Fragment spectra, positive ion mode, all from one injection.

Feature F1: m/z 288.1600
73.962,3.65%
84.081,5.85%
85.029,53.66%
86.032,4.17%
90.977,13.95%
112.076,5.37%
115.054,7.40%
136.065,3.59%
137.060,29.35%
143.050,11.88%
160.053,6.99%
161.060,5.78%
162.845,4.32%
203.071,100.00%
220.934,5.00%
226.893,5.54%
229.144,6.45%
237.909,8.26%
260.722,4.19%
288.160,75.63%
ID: Composition C17H22NO3+; not identified further. Estimated probability 0.99. Retention time: 127 s.
Peak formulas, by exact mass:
  288.160 C17H22NO3+ precursor
  203.071 C12H11O3+ (C5H11N lost)
  161.060 C10H9O2+
  143.050 C10H7O+
  137.060 C8H9O2+
  115.054 C9H7+
  112.076 C6H10NO+
  85.029 C4H5O2+
  84.081 C5H10N+

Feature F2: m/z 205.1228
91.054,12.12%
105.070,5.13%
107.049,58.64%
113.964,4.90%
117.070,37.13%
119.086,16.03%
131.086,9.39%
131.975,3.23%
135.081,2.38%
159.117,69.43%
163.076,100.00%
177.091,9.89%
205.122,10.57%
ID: Composition C13H17O2+; not identified further. Estimated probability 1.00. Retention time: 130 s.
Peak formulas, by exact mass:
  205.122 C13H17O2+ precursor
  177.091 C11H13O2+ (C2H4 lost)
  163.076 C10H11O2+ (C3H6 lost)
  159.117 C12H15+ (CH2O2 lost)
  131.086 C10H11+ (C3H6O2 lost)
  119.086 C9H11+ (C4H6O2 lost)
  117.070 C9H9+ (C4H8O2 lost)
  107.049 C7H7O+ (C6H10O lost)
  105.070 C8H9+
  91.054 C7H7+

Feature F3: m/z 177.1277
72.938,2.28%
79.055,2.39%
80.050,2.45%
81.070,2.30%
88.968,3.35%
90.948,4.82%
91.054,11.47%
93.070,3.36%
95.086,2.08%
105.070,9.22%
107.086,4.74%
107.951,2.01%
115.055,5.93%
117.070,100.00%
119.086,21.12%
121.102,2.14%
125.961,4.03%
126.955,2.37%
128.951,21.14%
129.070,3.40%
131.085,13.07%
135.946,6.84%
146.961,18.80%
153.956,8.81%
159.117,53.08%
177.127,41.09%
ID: Composition C12H17O+; not identified further. Estimated probability 1.00. Retention time: 138 s.
Peak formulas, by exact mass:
  177.127 C12H17O+ precursor
  159.117 C12H15+ (H2O lost)
  131.085 C10H11+ (C2H6O lost)
  119.086 C9H11+ (C3H6O lost)
  117.070 C9H9+ (C3H8O lost)
  115.055 C9H7+ (C3H10O lost)
  107.086 C8H11+ (C4H6O lost)
  105.070 C8H9+ (C4H8O lost)
  91.054 C7H7+ (C5H10O lost)

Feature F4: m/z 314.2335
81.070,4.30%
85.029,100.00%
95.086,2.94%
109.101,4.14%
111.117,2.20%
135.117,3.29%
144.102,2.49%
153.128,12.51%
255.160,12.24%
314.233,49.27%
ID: CAR 10:1, C17H31NO4, [M+H]+; acylcarnitine by its class-specific fragments. Double-bond position and branching are not determined. Retention time: 154 s.
Peak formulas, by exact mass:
  314.233 C17H32NO4+ precursor
  255.160 C14H23O4+ (C3H9N lost)
  153.128 C10H17O+
  109.101 C8H13+
  85.029 C4H5O2+
  81.070 C6H9+

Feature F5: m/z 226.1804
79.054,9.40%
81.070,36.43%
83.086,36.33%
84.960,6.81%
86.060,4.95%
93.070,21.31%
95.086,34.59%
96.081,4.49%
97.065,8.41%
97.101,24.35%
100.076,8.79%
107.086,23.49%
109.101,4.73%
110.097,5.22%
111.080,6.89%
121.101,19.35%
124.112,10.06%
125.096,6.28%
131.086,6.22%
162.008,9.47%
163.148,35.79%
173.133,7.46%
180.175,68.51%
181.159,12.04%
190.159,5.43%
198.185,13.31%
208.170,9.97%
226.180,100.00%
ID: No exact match. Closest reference: Brassylic acid, O=C(O)CCCCCCCCCCCC(=O)O ([M+H-H2O]+ 227.1642), shifted by -0.9840 (+HN -O). Ion formula C13H24NO2+. The formula is firmer than the structure. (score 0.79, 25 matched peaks). Retention time: 161 s.
Peak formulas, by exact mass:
  226.180 C13H24NO2+ precursor
  208.170 C13H22NO+ (H2O lost)
  190.159 C13H20N+ (2 H2O lost)
  181.159 C12H21O+ (CH3NO lost)
  180.175 C12H22N+ (CH2O2 lost)
  173.133 C13H17+ (2 H2O + NH3 lost)
  163.148 C12H19+ (CH5NO2 lost)
  131.086 C10H11+ (C3H13NO2 lost)
  125.096 C8H13O+
  124.112 C8H14N+
  121.101 C9H13+
  111.080 C7H11O+
  110.097 C7H12N+
  109.101 C8H13+
  107.086 C8H11+
  100.076 C5H10NO+
  97.101 C7H13+
  97.065 C6H9O+
  96.081 C6H10N+
  95.086 C7H11+
  93.070 C7H9+
  83.086 C6H11+
  81.070 C6H9+
  79.054 C6H7+

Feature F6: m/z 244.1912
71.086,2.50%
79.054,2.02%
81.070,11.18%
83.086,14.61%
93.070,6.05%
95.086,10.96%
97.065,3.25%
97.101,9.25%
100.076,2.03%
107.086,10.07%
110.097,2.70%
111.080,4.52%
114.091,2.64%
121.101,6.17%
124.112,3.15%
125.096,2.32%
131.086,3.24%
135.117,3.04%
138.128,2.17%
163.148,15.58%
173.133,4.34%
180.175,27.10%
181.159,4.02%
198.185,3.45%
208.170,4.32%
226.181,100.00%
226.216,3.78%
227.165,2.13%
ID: C13H26NO3+; most likely C13H25NO3 as [M+H]+. No structure assigned. Estimated probability 0.98. Retention time: 165 s.
Peak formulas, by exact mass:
  226.181 C13H24NO2+ (H2O lost)
  208.170 C13H22NO+ (2 H2O lost)
  181.159 C12H21O+ (CH5NO2 lost)
  180.175 C12H22N+ (CH2O2 + H2O lost)
  173.133 C13H17+ (H9NO3 lost)
  163.148 C12H19+ (CH7NO3 lost)
  121.101 C9H13+
  111.080 C7H11O+
  107.086 C8H11+
  97.101 C7H13+
  95.086 C7H11+
  93.070 C7H9+
  83.086 C6H11+
  81.070 C6H9+
Chance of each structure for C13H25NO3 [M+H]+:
  13-amino-13-oxotridecanoic acid, NC(=O)CCCCCCCCCCCC(=O)O (in silico), p=21%
  none of these, p=79%

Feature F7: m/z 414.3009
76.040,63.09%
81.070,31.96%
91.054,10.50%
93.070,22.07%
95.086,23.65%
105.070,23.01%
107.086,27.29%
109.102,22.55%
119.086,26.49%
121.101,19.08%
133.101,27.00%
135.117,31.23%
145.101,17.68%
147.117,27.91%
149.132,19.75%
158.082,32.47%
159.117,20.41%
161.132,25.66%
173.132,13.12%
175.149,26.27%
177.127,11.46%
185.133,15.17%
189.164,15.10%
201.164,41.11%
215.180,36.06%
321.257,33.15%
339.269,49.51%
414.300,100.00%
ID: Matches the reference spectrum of Glycoursodeoxycholic acid. Formula C26H43NO5, ion [M+H-2H2O]+, structure CC(CCC(=O)NCC(=O)O)C1CCC2C3C(O)CC4CC(O)CCC4(C)C3CCC12C. Retention time: 166 s.
Peak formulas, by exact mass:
  414.300 C26H40NO3+ precursor
  339.269 C24H35O+ (C2H5NO2 lost)
  321.257 C24H33+ (C2H7NO3 lost)
  215.180 C16H23+
  201.164 C15H21+
  189.164 C14H21+
  185.133 C14H17+
  177.127 C12H17O+
  175.149 C13H19+
  173.132 C13H17+
  161.132 C12H17+
  159.117 C12H15+
  158.082 C7H12NO3+ (piece *C(C)CCC(=O)NCC(=O)O)
  149.132 C11H17+
  147.117 C11H15+
  145.101 C11H13+
  135.117 C10H15+
  133.101 C10H13+
  121.101 C9H13+
  119.086 C9H11+
  109.102 C8H13+
  107.086 C8H11+
  105.070 C8H9+
  95.086 C7H11+
  93.070 C7H9+
  81.070 C6H9+
  76.040 C2H6NO2+

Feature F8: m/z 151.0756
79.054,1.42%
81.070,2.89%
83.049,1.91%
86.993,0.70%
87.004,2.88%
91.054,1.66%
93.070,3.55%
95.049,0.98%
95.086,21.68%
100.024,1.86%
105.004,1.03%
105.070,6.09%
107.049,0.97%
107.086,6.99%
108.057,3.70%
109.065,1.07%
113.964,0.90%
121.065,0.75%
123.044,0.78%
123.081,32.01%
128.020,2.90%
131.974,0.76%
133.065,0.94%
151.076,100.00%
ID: Composition C9H11O2+; not identified further. Estimated probability 1.00. Retention time: 166 s.
Peak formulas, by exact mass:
  151.076 C9H11O2+ precursor
  123.081 C8H11O+ (CO lost)
  108.057 C7H8O+•
  107.086 C8H11+ (CO2 lost)
  105.070 C8H9+ (CH2O2 lost)
  95.086 C7H11+ (C2O2 lost)
  93.070 C7H9+ (C2H2O2 lost)
  91.054 C7H7+ (C2H4O2 lost)
  83.049 C5H7O+ (C4H4O lost)
  81.070 C6H9+ (C3H2O2 lost)
  79.054 C6H7+ (C3H4O2 lost)

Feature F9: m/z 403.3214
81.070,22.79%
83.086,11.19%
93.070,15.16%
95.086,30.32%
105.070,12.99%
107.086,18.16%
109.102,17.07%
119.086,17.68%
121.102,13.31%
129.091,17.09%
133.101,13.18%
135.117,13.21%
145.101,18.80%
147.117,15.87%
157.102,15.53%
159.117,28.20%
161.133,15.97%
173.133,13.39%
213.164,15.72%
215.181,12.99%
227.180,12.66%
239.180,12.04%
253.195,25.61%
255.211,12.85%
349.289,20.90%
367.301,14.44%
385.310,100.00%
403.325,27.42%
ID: Composition C26H43O3+; not identified further. Likely class: Steroids and steroid derivatives. Estimated probability 1.00. Retention time: 168 s.
Peak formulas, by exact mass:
  403.325 C26H43O3+ precursor
  385.310 C26H41O2+ (H2O lost)
  367.301 C26H39O+ (2 H2O lost)
  349.289 C26H37+ (3 H2O lost)
  255.211 C19H27+
  227.180 C17H23+
  213.164 C16H21+
  173.133 C13H17+
  161.133 C12H17+
  159.117 C12H15+
  157.102 C12H13+
  147.117 C11H15+
  145.101 C11H13+
  135.117 C10H15+
  133.101 C10H13+
  129.091 C7H13O2+
  121.102 C9H13+
  119.086 C9H11+
  109.102 C8H13+
  107.086 C8H11+
  105.070 C8H9+
  95.086 C7H11+
  93.070 C7H9+
  83.086 C6H11+
  81.070 C6H9+

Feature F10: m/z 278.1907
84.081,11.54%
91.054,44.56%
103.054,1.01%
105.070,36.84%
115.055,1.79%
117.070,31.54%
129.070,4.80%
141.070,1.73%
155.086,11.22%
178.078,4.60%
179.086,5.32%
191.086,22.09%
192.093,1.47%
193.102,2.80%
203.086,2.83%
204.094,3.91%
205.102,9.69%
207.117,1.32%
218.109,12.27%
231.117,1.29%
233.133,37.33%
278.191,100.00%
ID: Amitriptyline, C20H23N, [M+H]+, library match (level 2). SMILES CN(C)CCC=C1c2ccccc2CCc2ccccc21. Retention time: 170 s.
Peak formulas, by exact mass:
  278.191 C20H24N+ precursor
  233.133 C18H17+ (C2H7N lost)
  218.109 C17H14+•
  207.117 C16H15+ (piece *C=C1c2ccccc2CCc2ccccc21)
  205.102 C16H13+ (piece *C=C1c2ccccc2CCc2ccccc21)
  193.102 C15H13+ (C5H11N lost)
  191.086 C15H11+ (C5H13N lost)
  179.086 C14H11+ (C6H13N lost)
  178.078 C14H10+•
  155.086 C12H11+
  141.070 C11H9+
  129.070 C10H9+
  117.070 C9H9+
  115.055 C9H7+
  105.070 C8H9+
  103.054 C8H7+
  91.054 C7H7+ benzyl/tropylium
  84.081 C5H10N+

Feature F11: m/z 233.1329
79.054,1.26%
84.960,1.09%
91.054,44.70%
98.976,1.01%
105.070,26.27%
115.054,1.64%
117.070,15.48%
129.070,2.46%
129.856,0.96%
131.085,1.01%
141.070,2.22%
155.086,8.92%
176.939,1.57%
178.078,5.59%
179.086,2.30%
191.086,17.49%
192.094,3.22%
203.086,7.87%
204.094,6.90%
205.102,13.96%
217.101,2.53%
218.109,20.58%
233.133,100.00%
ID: Composition C18H17+; not identified further. Estimated probability 1.00. Retention time: 171 s.
Peak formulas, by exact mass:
  233.133 C18H17+ precursor
  218.109 C17H14+•
  217.101 C17H13+ (CH4 lost)
  205.102 C16H13+ (C2H4 lost)
  204.094 C16H12+•
  203.086 C16H11+ (C2H6 lost)
  191.086 C15H11+ (C3H6 lost)
  179.086 C14H11+ (C4H6 lost)
  178.078 C14H10+•
  155.086 C12H11+ (C6H6 lost)
  141.070 C11H9+ (C7H8 lost)
  129.070 C10H9+
  117.070 C9H9+
  105.070 C8H9+
  91.054 C7H7+

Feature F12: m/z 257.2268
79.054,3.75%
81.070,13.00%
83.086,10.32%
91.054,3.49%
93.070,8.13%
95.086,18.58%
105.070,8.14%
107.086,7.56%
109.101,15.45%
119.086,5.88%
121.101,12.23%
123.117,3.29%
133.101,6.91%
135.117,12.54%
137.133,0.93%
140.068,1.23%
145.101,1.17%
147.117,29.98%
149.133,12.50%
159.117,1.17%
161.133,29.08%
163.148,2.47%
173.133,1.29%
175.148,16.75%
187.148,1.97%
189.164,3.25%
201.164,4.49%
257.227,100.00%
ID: Composition C19H29+; not identified further. Estimated probability 1.00. Retention time: 171 s.
Peak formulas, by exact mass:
  257.227 C19H29+ precursor
  201.164 C15H21+ (C4H8 lost)
  189.164 C14H21+ (C5H8 lost)
  187.148 C14H19+ (C5H10 lost)
  175.148 C13H19+ (C6H10 lost)
  173.133 C13H17+ (C6H12 lost)
  163.148 C12H19+ (C7H10 lost)
  161.133 C12H17+ (C7H12 lost)
  149.133 C11H17+
  147.117 C11H15+
  135.117 C10H15+
  133.101 C10H13+
  123.117 C9H15+
  121.101 C9H13+
  119.086 C9H11+
  109.101 C8H13+
  107.086 C8H11+
  105.070 C8H9+
  95.086 C7H11+
  93.070 C7H9+
  91.054 C7H7+
  83.086 C6H11+
  81.070 C6H9+
  79.054 C6H7+
Chance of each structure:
  Androstane-3,17-diol, CC12CCC3C(CCC4CC(O)CCC43C)C1CCC2O as [M+H-2H2O]+, p=8%
  CC12CCCC1C1CC=C3CC(O)CCC3(C)C1CC2 as [M+H-H2O]+, p=8%
  CC12CCCC=C1CCC1C2CCC2(C)C(O)CCC12 as [M+H-H2O]+, p=8%
  none of these, p=76%

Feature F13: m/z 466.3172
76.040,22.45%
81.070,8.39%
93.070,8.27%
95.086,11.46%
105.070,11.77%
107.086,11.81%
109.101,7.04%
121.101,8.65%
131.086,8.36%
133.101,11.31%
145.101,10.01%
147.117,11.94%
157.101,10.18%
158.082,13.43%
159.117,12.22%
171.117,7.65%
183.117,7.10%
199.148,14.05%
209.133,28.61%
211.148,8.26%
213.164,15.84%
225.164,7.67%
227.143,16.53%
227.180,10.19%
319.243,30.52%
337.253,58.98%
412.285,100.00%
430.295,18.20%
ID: [M+H]+, C26H43NO6, CC(CCC(=O)NCC(=O)O)C1CCC2C3C(O)CC4CC(O)CCC4(C)C3CC(O)C12C, glycocholic acid [level 2]. Retention time: 175 s.
Peak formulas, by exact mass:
  430.295 C26H40NO4+ (2 H2O lost)
  412.285 C26H38NO3+ (3 H2O lost)
  337.253 C24H33O+
  319.243 C24H31+
  227.180 C17H23+
  227.143 C16H19O+
  225.164 C17H21+
  213.164 C16H21+
  211.148 C16H19+
  209.133 C16H17+
  199.148 C15H19+
  183.117 C14H15+
  171.117 C13H15+
  159.117 C12H15+
  158.082 C7H12NO3+ (piece *C(C)CCC(=O)NCC(=O)O)
  157.101 C12H13+
  147.117 C11H15+
  145.101 C11H13+
  133.101 C10H13+
  131.086 C10H11+
  121.101 C9H13+
  109.101 C8H13+
  107.086 C8H11+
  105.070 C8H9+
  95.086 C7H11+
  93.070 C7H9+
  81.070 C6H9+
  76.040 C2H6NO2+

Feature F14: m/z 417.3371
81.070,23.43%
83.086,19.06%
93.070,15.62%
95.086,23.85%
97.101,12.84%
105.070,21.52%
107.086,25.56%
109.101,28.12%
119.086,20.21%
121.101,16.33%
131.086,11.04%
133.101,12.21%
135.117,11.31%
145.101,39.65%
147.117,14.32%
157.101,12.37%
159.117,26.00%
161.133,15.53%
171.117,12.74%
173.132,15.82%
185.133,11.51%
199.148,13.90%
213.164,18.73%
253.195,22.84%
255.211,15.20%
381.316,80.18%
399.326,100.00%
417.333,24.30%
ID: Composition C27H45O3+; not identified further. Likely class: Steroids and steroid derivatives. Estimated probability 1.00. Retention time: 180 s.
Peak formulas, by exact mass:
  417.333 C27H45O3+ precursor
  399.326 C27H43O2+ (H2O lost)
  381.316 C27H41O+ (2 H2O lost)
  255.211 C19H27+
  213.164 C16H21+
  199.148 C15H19+
  185.133 C14H17+
  173.132 C13H17+
  171.117 C13H15+
  161.133 C12H17+
  159.117 C12H15+
  157.101 C12H13+
  147.117 C11H15+
  145.101 C11H13+
  135.117 C10H15+
  133.101 C10H13+
  131.086 C10H11+
  121.101 C9H13+
  119.086 C9H11+
  109.101 C8H13+
  107.086 C8H11+
  105.070 C8H9+
  97.101 C7H13+
  95.086 C7H11+
  93.070 C7H9+
  83.086 C6H11+
  81.070 C6H9+

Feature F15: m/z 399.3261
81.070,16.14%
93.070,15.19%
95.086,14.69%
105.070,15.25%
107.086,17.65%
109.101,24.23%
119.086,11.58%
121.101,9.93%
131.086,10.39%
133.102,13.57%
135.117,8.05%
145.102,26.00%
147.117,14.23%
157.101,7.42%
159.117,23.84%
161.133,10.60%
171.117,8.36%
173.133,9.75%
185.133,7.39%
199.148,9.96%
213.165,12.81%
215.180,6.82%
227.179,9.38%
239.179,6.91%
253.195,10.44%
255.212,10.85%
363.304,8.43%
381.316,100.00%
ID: Composition C27H43O2+; not identified further. Estimated probability 1.00. Possibly an in-source product of F14. Retention time: 180 s.
Peak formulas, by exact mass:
  381.316 C27H41O+ (H2O lost)
  363.304 C27H39+ (2 H2O lost)
  255.212 C19H27+
  253.195 C19H25+
  239.179 C18H23+
  227.179 C17H23+
  215.180 C16H23+
  213.165 C16H21+
  199.148 C15H19+
  185.133 C14H17+
  173.133 C13H17+
  171.117 C13H15+
  161.133 C12H17+
  159.117 C12H15+
  157.101 C12H13+
  147.117 C11H15+
  145.102 C11H13+
  135.117 C10H15+
  133.102 C10H13+
  131.086 C10H11+
  121.101 C9H13+
  119.086 C9H11+
  109.101 C8H13+
  107.086 C8H11+
  105.070 C8H9+
  95.086 C7H11+
  93.070 C7H9+
  81.070 C6H9+

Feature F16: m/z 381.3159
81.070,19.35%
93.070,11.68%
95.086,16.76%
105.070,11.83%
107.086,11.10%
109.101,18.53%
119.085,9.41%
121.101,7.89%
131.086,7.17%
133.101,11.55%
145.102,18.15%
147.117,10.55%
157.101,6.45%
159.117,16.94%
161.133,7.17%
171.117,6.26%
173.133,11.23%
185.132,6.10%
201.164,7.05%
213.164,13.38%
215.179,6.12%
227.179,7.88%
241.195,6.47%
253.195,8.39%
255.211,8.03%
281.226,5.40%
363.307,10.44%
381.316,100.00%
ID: Composition C27H41O+; not identified further. Possibly formed in the source. Estimated probability 1.00. Possibly an in-source product of F14. Retention time: 180 s.
Peak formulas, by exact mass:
  381.316 C27H41O+ precursor
  281.226 C21H29+
  255.211 C19H27+
  253.195 C19H25+
  241.195 C18H25+
  227.179 C17H23+
  215.179 C16H23+
  213.164 C16H21+
  201.164 C15H21+
  185.132 C14H17+
  173.133 C13H17+
  171.117 C13H15+
  161.133 C12H17+
  159.117 C12H15+
  157.101 C12H13+
  147.117 C11H15+
  145.102 C11H13+
  133.101 C10H13+
  131.086 C10H11+
  121.101 C9H13+
  119.085 C9H11+
  109.101 C8H13+
  107.086 C8H11+
  105.070 C8H9+
  95.086 C7H11+
  93.070 C7H9+
  81.070 C6H9+

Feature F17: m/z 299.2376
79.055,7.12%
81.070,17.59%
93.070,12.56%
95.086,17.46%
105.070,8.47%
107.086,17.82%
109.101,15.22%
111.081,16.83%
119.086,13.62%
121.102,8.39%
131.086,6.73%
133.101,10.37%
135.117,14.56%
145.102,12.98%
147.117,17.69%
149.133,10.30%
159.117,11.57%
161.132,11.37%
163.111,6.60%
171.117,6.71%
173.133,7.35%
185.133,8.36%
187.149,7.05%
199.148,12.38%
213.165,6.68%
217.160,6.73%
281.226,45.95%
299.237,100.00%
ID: Composition C21H31O+; not identified further. Likely class: Steroids and steroid derivatives. Estimated probability 1.00. Retention time: 187 s.
Peak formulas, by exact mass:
  299.237 C21H31O+ precursor
  281.226 C21H29+ (H2O lost)
  217.160 C15H21O+ (C6H10 lost)
  213.165 C16H21+ (C5H10O lost)
  199.148 C15H19+
  187.149 C14H19+
  185.133 C14H17+
  173.133 C13H17+
  171.117 C13H15+
  163.111 C11H15O+
  161.132 C12H17+
  159.117 C12H15+
  149.133 C11H17+
  147.117 C11H15+
  145.102 C11H13+
  135.117 C10H15+
  133.101 C10H13+
  131.086 C10H11+
  121.102 C9H13+
  119.086 C9H11+
  111.081 C7H11O+
  109.101 C8H13+
  107.086 C8H11+
  105.070 C8H9+
  95.086 C7H11+
  93.070 C7H9+
  81.070 C6H9+
  79.055 C6H7+

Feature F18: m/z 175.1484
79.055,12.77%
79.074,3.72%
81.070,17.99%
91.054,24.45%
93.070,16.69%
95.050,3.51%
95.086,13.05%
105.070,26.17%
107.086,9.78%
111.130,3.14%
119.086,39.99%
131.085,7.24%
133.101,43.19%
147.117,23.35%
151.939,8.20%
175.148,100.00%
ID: Composition C13H19+; not identified further. Possibly formed in the source. Estimated probability 1.00. Retention time: 187 s.
Peak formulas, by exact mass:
  175.148 C13H19+ precursor
  147.117 C11H15+ (C2H4 lost)
  133.101 C10H13+ (C3H6 lost)
  131.085 C10H11+ (C3H8 lost)
  119.086 C9H11+ (C4H8 lost)
  107.086 C8H11+ (C5H8 lost)
  105.070 C8H9+ (C5H10 lost)
  95.086 C7H11+ (C6H8 lost)
  93.070 C7H9+ (C6H10 lost)
  91.054 C7H7+ (C6H12 lost)
  81.070 C6H9+ (C7H10 lost)
  79.055 C6H7+ (C7H12 lost)

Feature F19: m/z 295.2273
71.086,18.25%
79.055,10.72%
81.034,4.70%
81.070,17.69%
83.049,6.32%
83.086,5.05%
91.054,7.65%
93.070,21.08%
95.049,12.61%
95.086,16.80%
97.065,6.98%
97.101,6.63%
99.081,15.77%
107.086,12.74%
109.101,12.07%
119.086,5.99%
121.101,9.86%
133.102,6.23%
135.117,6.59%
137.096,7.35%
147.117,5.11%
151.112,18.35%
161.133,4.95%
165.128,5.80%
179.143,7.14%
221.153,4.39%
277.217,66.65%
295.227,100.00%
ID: C18H31O3+; most likely C18H30O3 as [M+H]+. No structure assigned. Estimated probability 0.91. Retention time: 188 s.
Peak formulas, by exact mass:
  295.227 C18H31O3+ precursor
  277.217 C18H29O2+ (H2O lost)
  221.153 C14H21O2+ (C4H10O lost)
  179.143 C12H19O+
  165.128 C11H17O+
  161.133 C12H17+
  151.112 C10H15O+
  147.117 C11H15+
  137.096 C9H13O+
  135.117 C10H15+
  133.102 C10H13+
  121.101 C9H13+
  119.086 C9H11+
  109.101 C8H13+
  107.086 C8H11+
  99.081 C6H11O+
  97.101 C7H13+
  97.065 C6H9O+
  95.086 C7H11+
  95.049 C6H7O+
  93.070 C7H9+
  91.054 C7H7+
  83.086 C6H11+
  83.049 C5H7O+
  81.070 C6H9+
  81.034 C5H5O+
  79.055 C6H7+
  71.086 C5H11+

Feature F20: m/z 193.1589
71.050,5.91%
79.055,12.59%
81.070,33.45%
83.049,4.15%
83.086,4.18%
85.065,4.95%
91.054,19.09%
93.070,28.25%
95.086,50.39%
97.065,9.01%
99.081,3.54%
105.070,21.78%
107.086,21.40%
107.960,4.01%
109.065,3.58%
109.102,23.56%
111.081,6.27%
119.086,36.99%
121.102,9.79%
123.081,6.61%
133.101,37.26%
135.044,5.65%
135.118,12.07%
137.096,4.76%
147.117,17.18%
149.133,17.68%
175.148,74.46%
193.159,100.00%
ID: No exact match. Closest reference: 12-Hydroxy lauric acid, O=C(O)CCCCCCCCCCCO ([M+H-2H2O]+ 181.1587), shifted by +12.0000 (+C). That gives C13H21O+. Treat the relationship as a lead only. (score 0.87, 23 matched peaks). Retention time: 190 s.
Peak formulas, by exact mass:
  193.159 C13H21O+ precursor
  175.148 C13H19+ (H2O lost)
  149.133 C11H17+ (C2H4O lost)
  147.117 C11H15+ (C2H6O lost)
  137.096 C9H13O+ (C4H8 lost)
  135.118 C10H15+ (C3H6O lost)
  133.101 C10H13+ (C3H8O lost)
  123.081 C8H11O+ (C5H10 lost)
  121.102 C9H13+ (C4H8O lost)
  119.086 C9H11+ (C4H10O lost)
  111.081 C7H11O+ (C6H10 lost)
  109.102 C8H13+ (C5H8O lost)
  109.065 C7H9O+ (C6H12 lost)
  107.086 C8H11+ (C5H10O lost)
  105.070 C8H9+ (C5H12O lost)
  99.081 C6H11O+ (C7H10 lost)
  97.065 C6H9O+ (C7H12 lost)
  95.086 C7H11+ (C6H10O lost)
  93.070 C7H9+
  91.054 C7H7+
  85.065 C5H9O+
  83.086 C6H11+
  83.049 C5H7O+
  81.070 C6H9+
  79.055 C6H7+
  71.050 C4H7O+

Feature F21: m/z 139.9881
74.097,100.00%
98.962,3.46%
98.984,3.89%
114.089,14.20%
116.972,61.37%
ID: Unknown. Retention time: 192 s.

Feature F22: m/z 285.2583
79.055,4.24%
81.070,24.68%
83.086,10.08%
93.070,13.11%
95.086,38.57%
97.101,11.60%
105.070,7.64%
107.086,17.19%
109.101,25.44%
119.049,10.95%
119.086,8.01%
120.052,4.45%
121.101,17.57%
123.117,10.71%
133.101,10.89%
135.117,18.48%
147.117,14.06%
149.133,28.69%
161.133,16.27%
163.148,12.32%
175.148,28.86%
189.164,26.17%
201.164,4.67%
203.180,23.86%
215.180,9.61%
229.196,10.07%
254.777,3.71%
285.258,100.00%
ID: Composition C21H33+; not identified further. Estimated probability 1.00. Retention time: 194 s.
Peak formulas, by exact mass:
  285.258 C21H33+ precursor
  229.196 C17H25+ (C4H8 lost)
  215.180 C16H23+ (C5H10 lost)
  203.180 C15H23+ (C6H10 lost)
  201.164 C15H21+ (C6H12 lost)
  189.164 C14H21+ (C7H12 lost)
  175.148 C13H19+
  163.148 C12H19+
  161.133 C12H17+
  149.133 C11H17+
  147.117 C11H15+
  135.117 C10H15+
  133.101 C10H13+
  123.117 C9H15+
  121.101 C9H13+
  119.086 C9H11+
  109.101 C8H13+
  107.086 C8H11+
  105.070 C8H9+
  97.101 C7H13+
  95.086 C7H11+
  93.070 C7H9+
  83.086 C6H11+
  81.070 C6H9+
  79.055 C6H7+
Chance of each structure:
  pregnanediol, CC(O)C1CCC2C3CCC4CC(O)CCC4(C)C3CCC12C as [M+H-2H2O]+, p=30%
  C=C1CCC(=CC=C2CCCC3(C)C(C)CCC23)CC1C as [M+H]+, p=6%
  bolasterone m, CC1CC2CC(O)CCC2(C)C2CCC3(C)C(CCC3(C)O)C12 as [M+H-2H2O]+, p=3%
  none of these, p=61%

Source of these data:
Organisms in the study include: Homo sapiens, Solanum lycopersicum
Acquired on: Q Exactive
Extract: 70/30 methanol/water, SPE
Material: human serum (NIST SRM 1950)
Method: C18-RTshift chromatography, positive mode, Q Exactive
Group: mixture percent fecal 1_fecal 2_tomato_serum: 0_0_0_100
Title: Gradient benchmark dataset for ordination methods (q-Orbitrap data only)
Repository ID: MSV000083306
